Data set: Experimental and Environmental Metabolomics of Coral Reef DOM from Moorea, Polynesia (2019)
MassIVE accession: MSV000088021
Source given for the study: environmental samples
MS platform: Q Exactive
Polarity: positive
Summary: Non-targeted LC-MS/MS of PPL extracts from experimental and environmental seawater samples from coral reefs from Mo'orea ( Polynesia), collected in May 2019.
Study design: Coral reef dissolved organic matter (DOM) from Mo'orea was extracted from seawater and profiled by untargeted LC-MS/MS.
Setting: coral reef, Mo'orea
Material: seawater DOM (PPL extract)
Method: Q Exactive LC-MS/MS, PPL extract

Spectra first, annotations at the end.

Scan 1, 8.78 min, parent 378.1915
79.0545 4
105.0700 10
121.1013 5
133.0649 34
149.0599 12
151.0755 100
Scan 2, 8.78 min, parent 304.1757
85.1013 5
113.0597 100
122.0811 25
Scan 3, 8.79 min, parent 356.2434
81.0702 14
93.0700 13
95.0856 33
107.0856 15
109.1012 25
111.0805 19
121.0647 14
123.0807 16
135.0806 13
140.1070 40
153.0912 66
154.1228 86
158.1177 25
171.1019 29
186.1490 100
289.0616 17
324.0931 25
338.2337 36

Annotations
1 (378.1915): The ion is C20H28NO6+.
2 (304.1757): The ion is C14H26NO6+.
3 (356.2434): C19H34NO5+; most likely C19H33NO5 as [M+H]+. No structure assigned.
